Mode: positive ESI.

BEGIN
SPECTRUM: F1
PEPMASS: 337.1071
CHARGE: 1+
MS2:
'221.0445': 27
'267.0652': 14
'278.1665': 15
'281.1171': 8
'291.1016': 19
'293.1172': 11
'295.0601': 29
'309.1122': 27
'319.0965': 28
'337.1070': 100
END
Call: Ion formula C20H17O5+; adduct and structure open. Estimated probability 1.00. Retention 41.0 min.
Peaks: 221.0445 = C11H9O5+ | 267.0652 = C16H11O4+ (C4H6O lost) | 281.1171 = C18H17O3+ (C2O2 lost) | 291.1016 = C19H15O3+ (CH2O2 lost) | 293.1172 = C19H17O3+ (CO2 lost) | 295.0601 = C17H11O5+ (C3H6 lost) | 309.1122 = C19H17O4+ (CO lost) | 319.0965 = C20H15O4+ (H2O lost) | 337.1070 = C20H17O5+ precursor

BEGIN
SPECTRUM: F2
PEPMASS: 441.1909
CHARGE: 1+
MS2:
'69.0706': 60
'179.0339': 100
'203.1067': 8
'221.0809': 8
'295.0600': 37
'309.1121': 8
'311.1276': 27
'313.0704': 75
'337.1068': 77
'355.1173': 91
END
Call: Likely formula C25H28O7 ([M+H]+, ion C25H29O7+). Estimated probability 0.94. Retention 41.1 min.
Peaks: 69.0706 = C5H9+ | 179.0339 = C9H7O4+ | 203.1067 = C13H15O2+ | 221.0809 = C12H13O4+ | 295.0600 = C17H11O5+ | 309.1121 = C19H17O4+ | 311.1276 = C19H19O4+ | 313.0704 = C17H13O6+ | 337.1068 = C20H17O5+ | 355.1173 = C20H19O6+ (C5H10O lost)

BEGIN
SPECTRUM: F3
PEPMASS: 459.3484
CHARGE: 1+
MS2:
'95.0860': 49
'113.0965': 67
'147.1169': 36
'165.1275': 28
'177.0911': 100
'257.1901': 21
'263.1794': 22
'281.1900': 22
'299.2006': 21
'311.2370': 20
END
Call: Level 4: C29H47O4+. Retention 40.9 min.
Peaks: 95.0860 = C7H11+ | 113.0965 = C7H13O+ | 147.1169 = C11H15+ | 165.1275 = C11H17O+ | 177.0911 = C11H13O2+ | 257.1901 = C18H25O+ | 299.2006 = C20H27O2+ | 311.2370 = C22H31O+

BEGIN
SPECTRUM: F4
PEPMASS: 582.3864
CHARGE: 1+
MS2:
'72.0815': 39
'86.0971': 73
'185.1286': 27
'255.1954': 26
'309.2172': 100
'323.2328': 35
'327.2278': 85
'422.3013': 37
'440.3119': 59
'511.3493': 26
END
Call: Likely formula C29H51N5O7 ([M+H]+, ion C29H52N5O7+). Class: Peptidomimetics. Estimated probability 1.00. Retention 40.6 min.
Peaks: 72.0815 = C4H10N+ | 86.0971 = C5H12N+ | 185.1286 = C9H17N2O2+ | 255.1954 = C15H27O3+ | 309.2172 = C17H29N2O3+ | 323.2328 = C18H31N2O3+ | 327.2278 = C17H31N2O4+ | 422.3013 = C23H40N3O4+ | 440.3119 = C23H42N3O5+ | 511.3493 = C26H47N4O6+ (C3H5NO lost)

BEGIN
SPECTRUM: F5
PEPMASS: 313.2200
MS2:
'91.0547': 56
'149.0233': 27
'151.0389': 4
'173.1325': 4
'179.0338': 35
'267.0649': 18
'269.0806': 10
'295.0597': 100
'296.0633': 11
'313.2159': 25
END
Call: Unassigned. Retention 41.1 min.

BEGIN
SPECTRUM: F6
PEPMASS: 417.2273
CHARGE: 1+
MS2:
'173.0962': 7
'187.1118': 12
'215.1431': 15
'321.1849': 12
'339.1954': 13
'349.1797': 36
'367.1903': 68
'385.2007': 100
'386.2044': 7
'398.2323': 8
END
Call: Ion formula C24H33O6+; adduct and structure open. Estimated probability 1.00. Retention 40.9 min.
Peaks: 173.0962 = C12H13O+ | 187.1118 = C13H15O+ | 215.1431 = C15H19O+ | 321.1849 = C22H25O2+ (C2H8O4 lost) | 339.1954 = C22H27O3+ (C2H6O3 lost) | 349.1797 = C23H25O3+ (CH8O3 lost) | 367.1903 = C23H27O4+ (CH6O2 lost) | 385.2007 = C23H29O5+ (CH4O lost)

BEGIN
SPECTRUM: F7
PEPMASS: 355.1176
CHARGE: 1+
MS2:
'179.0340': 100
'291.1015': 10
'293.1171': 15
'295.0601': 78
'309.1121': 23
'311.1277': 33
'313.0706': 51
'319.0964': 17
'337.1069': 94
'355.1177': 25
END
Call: Ion formula C20H19O6+; adduct and structure open. Estimated probability 1.00. May be an in-source fragment of F2. Retention 41.1 min.
Peaks: 179.0340 = C9H7O4+ | 291.1015 = C19H15O3+ (CH2O2 + H2O lost) | 293.1171 = C19H17O3+ (CH2O3 lost) | 295.0601 = C17H11O5+ (C3H8O lost) | 309.1121 = C19H17O4+ (CH2O2 lost) | 311.1277 = C19H19O4+ (CO2 lost) | 313.0706 = C17H13O6+ (C3H6 lost) | 319.0964 = C20H15O4+ (2 H2O lost) | 337.1069 = C20H17O5+ (H2O lost) | 355.1177 = C20H19O6+ precursor

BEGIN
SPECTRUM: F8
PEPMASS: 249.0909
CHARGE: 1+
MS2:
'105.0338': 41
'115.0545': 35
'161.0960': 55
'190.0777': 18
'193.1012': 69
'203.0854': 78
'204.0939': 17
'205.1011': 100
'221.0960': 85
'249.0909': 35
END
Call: Ion formula C17H13O2+; adduct and structure open. Estimated probability 0.99. Retention 40.6 min.
Peaks: 105.0338 = C7H5O+ | 115.0545 = C9H7+ | 190.0777 = C15H10+• | 193.1012 = C15H13+ (C2O2 lost) | 203.0854 = C16H11+ (CH2O2 lost) | 204.0939 = C16H12+• | 205.1011 = C16H13+ (CO2 lost) | 221.0960 = C16H13O+ (CO lost) | 249.0909 = C17H13O2+ precursor

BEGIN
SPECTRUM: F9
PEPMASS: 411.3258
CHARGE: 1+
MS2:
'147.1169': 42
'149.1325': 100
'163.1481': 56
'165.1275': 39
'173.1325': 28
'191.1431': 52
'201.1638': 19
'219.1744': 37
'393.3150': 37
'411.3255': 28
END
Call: Ion formula C28H43O2+; adduct and structure open. Estimated probability 1.00. Retention 40.6 min.
Peaks: 147.1169 = C11H15+ | 149.1325 = C11H17+ | 163.1481 = C12H19+ | 165.1275 = C11H17O+ | 173.1325 = C13H17+ | 191.1431 = C13H19O+ | 201.1638 = C15H21+ | 219.1744 = C15H23O+ | 393.3150 = C28H41O+ (H2O lost) | 411.3255 = C28H43O2+ precursor

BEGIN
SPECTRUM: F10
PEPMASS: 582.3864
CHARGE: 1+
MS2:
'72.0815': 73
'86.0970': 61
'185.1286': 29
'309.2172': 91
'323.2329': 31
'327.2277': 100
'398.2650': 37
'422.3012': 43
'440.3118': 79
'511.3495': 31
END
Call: Likely formula C29H51N5O7 ([M+H]+, ion C29H52N5O7+). Estimated probability 1.00. Retention 41.1 min.
Peaks: 72.0815 = C4H10N+ | 86.0970 = C5H12N+ | 185.1286 = C9H17N2O2+ | 309.2172 = C17H29N2O3+ | 323.2329 = C18H31N2O3+ | 398.2650 = C20H36N3O5+ | 422.3012 = C23H40N3O4+ | 440.3118 = C23H42N3O5+ | 511.3495 = C26H47N4O6+ (C3H5NO lost)

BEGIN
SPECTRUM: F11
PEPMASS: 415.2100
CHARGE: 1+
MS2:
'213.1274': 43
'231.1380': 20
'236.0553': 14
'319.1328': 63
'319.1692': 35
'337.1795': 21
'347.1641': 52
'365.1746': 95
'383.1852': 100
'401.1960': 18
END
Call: Likely formula C24H30O6 ([M+H]+, ion C24H31O6+). Estimated probability 0.94. Retention 41.0 min.
Peaks: 213.1274 = C15H17O+ | 231.1380 = C15H19O2+ | 319.1328 = C21H19O3+ (C3H12O3 lost) | 319.1692 = C22H23O2+ (C2H8O4 lost) | 337.1795 = C22H25O3+ (C2H6O3 lost) | 347.1641 = C23H23O3+ (CH8O3 lost) | 365.1746 = C23H25O4+ (CH6O2 lost) | 383.1852 = C23H27O5+ (CH4O lost) | 401.1960 = C23H29O6+ (CH2 lost)

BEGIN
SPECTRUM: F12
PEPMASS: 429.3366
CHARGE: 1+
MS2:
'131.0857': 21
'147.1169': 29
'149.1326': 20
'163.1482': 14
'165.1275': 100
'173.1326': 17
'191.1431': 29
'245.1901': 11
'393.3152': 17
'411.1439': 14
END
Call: Ion formula C28H45O3+; adduct and structure open. Estimated probability 1.00. Retention 40.9 min.
Peaks: 131.0857 = C10H11+ | 147.1169 = C11H15+ | 149.1326 = C11H17+ | 163.1482 = C12H19+ | 165.1275 = C11H17O+ | 173.1326 = C13H17+ | 191.1431 = C13H19O+ | 245.1901 = C17H25O+ | 393.3152 = C28H41O+ (2 H2O lost)

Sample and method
Source: Aspergillus nidulans
Instrument: Q Exactive
Preparation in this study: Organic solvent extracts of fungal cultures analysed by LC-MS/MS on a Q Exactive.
Study design: Aspergillus nidulans wild type is compared with a strain in which the histone deacetylase RpdA is knocked down, to see how HDAC loss changes the secondary metabolome. Three biological replicates of each strain were extracted with organic solvent.
This injection: strain: FGSC A4; genotype: wild type; extract: organic solvent extract
Data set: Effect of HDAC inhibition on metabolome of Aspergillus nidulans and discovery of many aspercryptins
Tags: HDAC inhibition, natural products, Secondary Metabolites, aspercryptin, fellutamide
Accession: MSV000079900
